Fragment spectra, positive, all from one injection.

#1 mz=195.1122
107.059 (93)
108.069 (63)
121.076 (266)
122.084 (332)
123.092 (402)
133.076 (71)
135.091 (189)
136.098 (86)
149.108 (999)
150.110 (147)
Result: Ion formula C10H15N2O2+; adduct and structure open. (p = 1.00). RT = 2.8 min.
Peaks:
  149.108: C9H13N2+ (CH2O2 lost)
  135.091: C8H11N2+ (C2H4O2 lost)
  133.076: C8H9N2+ (C2H6O2 lost)
  123.092: C7H11N2+ (C3H4O2 lost)
  121.076: C7H9N2+ (C3H6O2 lost)
  107.059: C6H7N2+ (C4H8O2 lost)

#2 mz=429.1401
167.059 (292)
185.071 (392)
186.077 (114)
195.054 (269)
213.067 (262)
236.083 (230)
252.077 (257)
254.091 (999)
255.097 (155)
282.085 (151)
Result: C20H21N4O7+; most likely C20H20N4O7 as [M+H]+. No structure assigned. (p = 0.91). RT = 4.2 min.
Peaks:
  254.091: C14H12N3O2+ (C6H9NO5 lost)
  252.077: C14H10N3O2+ (C6H11NO5 lost)
  236.083: C14H10N3O+ (C6H11NO6 lost)
  213.067: C12H9N2O2+
  186.077: C8H12NO4+
  185.071: C11H9N2O+
  167.059: C11H7N2+
Chance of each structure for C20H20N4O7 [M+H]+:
  O=C(O)CCC(NC(=O)C(CO)NC(=O)c1cc2c(cn1)[nH]c1ccccc12)C(=O)O (in silico): 22%
  something else: 78%

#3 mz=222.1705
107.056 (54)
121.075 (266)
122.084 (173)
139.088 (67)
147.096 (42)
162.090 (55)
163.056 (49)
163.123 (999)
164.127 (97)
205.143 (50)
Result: C11H20N5+; most likely C11H19N5 as [M+H]+. No structure assigned. (p = 0.93). RT = 2.2 min.
Peaks:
  205.143: C11H17N4+ (NH3 lost)
  163.123: C10H15N2+ (CH5N3 lost)
  121.075: C7H9N2+ (C4H11N3 lost)

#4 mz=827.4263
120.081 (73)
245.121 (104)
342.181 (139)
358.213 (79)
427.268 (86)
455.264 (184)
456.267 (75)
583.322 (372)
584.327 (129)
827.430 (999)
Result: C40H59N8O11+; most likely C40H58N8O11 as [M+H]+. No structure assigned. (p = 0.93). RT = 3.4 min.
Peaks:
  827.430: C40H59N8O11+ precursor
  120.081: C8H10N+

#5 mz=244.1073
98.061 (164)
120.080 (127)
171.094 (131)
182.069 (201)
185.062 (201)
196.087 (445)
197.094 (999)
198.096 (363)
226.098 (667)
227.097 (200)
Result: Ion formula probably C13H14N3O2+. (p = 0.63). RT = 5.1 min.
Peaks:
  226.098: C13H12N3O+ (H2O lost)
  196.087: C12H10N3+ (CH4O2 lost)
  185.062: C12H9O2+ (CH5N3 lost)
  182.069: C11H8N3+ (C2H6O2 lost)
  120.080: C8H10N+ (C5H4N2O2 lost)
  98.061: C5H8NO+ (C8H6N2O lost)

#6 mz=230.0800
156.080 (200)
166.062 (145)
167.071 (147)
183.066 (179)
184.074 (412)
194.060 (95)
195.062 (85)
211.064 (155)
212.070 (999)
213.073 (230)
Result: C13H12NO3+ fits the precursor and fragments; [M+H]+ of C13H11NO3. Structure not assigned. RT = 4.7 min.
Peaks:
  212.070: C13H10NO2+ (H2O lost)
  194.060: C13H8NO+ (2 H2O lost)
  184.074: C12H10NO+ (CH2O2 lost)
  156.080: C11H10N+ (C2H2O3 lost)

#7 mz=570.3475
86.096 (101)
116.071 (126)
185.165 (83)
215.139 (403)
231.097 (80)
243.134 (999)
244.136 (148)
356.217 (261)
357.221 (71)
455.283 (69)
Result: C27H48N5O8+; most likely C27H47N5O8 as [M+H]+. No structure assigned. (p = 0.97). RT = 3.6 min.
Peaks:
  455.283: C22H39N4O6+ (C5H9NO2 lost)
  243.134: C11H19N2O4+
  231.097: C9H15N2O5+
  215.139: C10H19N2O3+
  185.165: C10H21N2O+
  116.071: C5H10NO2+
  86.096: C5H12N+

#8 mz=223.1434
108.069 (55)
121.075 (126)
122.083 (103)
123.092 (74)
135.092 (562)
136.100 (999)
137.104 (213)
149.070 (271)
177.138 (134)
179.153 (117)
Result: Ion formula C12H19N2O2+; adduct and structure open. (p = 1.00). RT = 4.5 min.
Peaks:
  179.153: C11H19N2+ (CO2 lost)
  177.138: C11H17N2+ (CH2O2 lost)
  149.070: C8H9N2O+ (C4H10O lost)
  135.092: C8H11N2+ (C4H8O2 lost)
  123.092: C7H11N2+ (C5H8O2 lost)
  121.075: C7H9N2+ (C5H10O2 lost)

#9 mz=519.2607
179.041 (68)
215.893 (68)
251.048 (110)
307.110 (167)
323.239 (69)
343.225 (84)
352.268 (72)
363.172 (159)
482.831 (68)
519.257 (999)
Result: Unassigned. RT = 8.2 min

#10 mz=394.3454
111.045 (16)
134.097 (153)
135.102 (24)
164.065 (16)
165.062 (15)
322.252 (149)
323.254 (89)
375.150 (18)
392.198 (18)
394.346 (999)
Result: C28H44N+; most likely C28H43N as [M+H]+. No structure assigned. Likely class: Benzene and substituted derivatives. (p = 0.92). RT = 10.1 min.
Peaks:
  394.346: C28H44N+ precursor
  322.252: C23H32N+ (C5H12 lost)
  134.097: C9H12N+
Chance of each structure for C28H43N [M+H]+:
  DODPA, CC(C)(C)CC(C)(C)c1ccc(Nc2ccc(C(C)(C)CC(C)(C)C)cc2)cc1: 42%
  something else: 58%

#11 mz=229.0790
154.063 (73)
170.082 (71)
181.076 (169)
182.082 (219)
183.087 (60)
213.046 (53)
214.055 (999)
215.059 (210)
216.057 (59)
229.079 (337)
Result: C13H13N2S+; most likely C13H12N2S as [M+H]+. No structure assigned. (p = 0.95). RT = 3.9 min.
Peaks:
  229.079: C13H13N2S+ precursor
  213.046: C12H9N2S+ (CH4 lost)
  181.076: C12H9N2+ (CH4S lost)
Chance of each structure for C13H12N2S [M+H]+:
  1-methyl-4-methylthio-beta-carboline, CSc1cnc(C)c2[nH]c3ccccc3c12: 41%
  CSc1ccc2c(c1)[nH]c1c(C)nccc12 (in silico): 3%
  CSc1cc2c([nH]c3ccccc32)c(C)n1 (in silico): 3%
  something else: 53%

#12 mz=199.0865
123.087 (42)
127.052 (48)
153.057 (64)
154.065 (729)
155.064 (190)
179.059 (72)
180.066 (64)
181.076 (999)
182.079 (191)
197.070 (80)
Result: C12H11N2O+; most likely C12H10N2O as [M+H]+. No structure assigned. (p = 0.96). RT = 2.8 min.
Peaks:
  181.076: C12H9N2+ (H2O lost)
  154.065: C11H8N+ (CH3NO lost)
Chance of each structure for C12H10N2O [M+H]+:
  OCc1nccc2c1[nH]c1ccccc12: 19%
  9H-pyrido[3,4-b]indol-3-ylmethanol, OCc1cc2c(cn1)[nH]c1ccccc12: 12%
  something else: 69%

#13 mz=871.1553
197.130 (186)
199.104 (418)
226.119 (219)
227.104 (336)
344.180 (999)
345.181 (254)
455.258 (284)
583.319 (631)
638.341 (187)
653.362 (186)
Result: Not annotated. RT = 4.6 min

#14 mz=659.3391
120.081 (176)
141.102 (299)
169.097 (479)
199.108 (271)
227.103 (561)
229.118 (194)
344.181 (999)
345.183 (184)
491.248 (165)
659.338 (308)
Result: C32H47N6O9+; most likely C32H46N6O9 as [M+H]+. No structure assigned. Likely class: Carboxylic acids and derivatives. (p = 1.00). RT = 3.6 min.
Peaks:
  659.338: C32H47N6O9+ precursor
  199.108: C9H15N2O3+
  169.097: C8H13N2O2+
  141.102: C7H13N2O+
  120.081: C8H10N+
Chance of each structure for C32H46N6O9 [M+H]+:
  CC(N)C(=O)N1CCCC1C(=O)NC(Cc1ccccc1)C(=O)N1CCCC1C(=O)NC(CCC(=O)O)C(=O)NC(C(=O)O)C(C)C (in silico): 23%
  something else: 77%

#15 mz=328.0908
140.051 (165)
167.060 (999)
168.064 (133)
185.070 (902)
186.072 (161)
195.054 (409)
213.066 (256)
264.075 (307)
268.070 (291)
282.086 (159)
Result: C16H14N3O5+; most likely C16H13N3O5 as [M+H]+. No structure assigned. Likely class: Carboxylic acids and derivatives. (p = 0.95). RT = 4.5 min.
Peaks:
  282.086: C15H12N3O3+ (CH2O2 lost)
  268.070: C14H10N3O3+ (C2H4O2 lost)
  213.066: C12H9N2O2+ (C4H5NO3 lost)
  195.054: C12H7N2O+ (C4H7NO4 lost)
  185.070: C11H9N2O+ (C5H5NO4 lost)
  167.060: C11H7N2+ (C5H7NO5 lost)
  140.051: C10H6N+ (C6H8N2O5 lost)
Chance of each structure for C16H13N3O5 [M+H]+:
  O=C(O)CC(NC(=O)c1nccc2c1[nH]c1ccccc12)C(=O)O (in silico): 14%
  O=C(O)CC(NC(=O)c1cc2c(cn1)[nH]c1ccccc12)C(=O)O (in silico): 7%
  something else: 79%

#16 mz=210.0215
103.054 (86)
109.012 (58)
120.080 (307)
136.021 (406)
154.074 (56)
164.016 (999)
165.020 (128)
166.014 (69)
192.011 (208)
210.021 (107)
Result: C9H8NO3S+; most likely C9H7NO3S as [M+H]+. No structure assigned. (p = 0.95). RT = 2.7 min.
Peaks:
  210.021: C9H8NO3S+ precursor
  192.011: C9H6NO2S+ (H2O lost)
  164.016: C8H6NOS+ (CH2O2 lost)
  136.021: C7H6NS+ (C2H2O3 lost)
  109.012: C6H5S+ (C3H3NO3 lost)
  103.054: C8H7+ (CHNO3S lost)
Chance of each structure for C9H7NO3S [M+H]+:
  2-(2-oxo-1,3-benzothiazol-3-yl)acetic acid, O=C(O)Cn1c(=O)sc2ccccc21: 17%
  2-(2-thiophen-2-yl-1,3-oxazol-4-yl)acetic acid, O=C(O)Cc1coc(-c2cccs2)n1: 9%
  something else: 74%

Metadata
Source given for the study: environmental samples
MS platform: maXis
Study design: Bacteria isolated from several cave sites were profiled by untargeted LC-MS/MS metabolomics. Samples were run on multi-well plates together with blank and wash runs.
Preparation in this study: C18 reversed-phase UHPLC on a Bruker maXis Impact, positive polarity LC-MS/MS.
Material: bacterial isolate
Setting: cave
Study: Cave Bacteria Metabolic Profiling
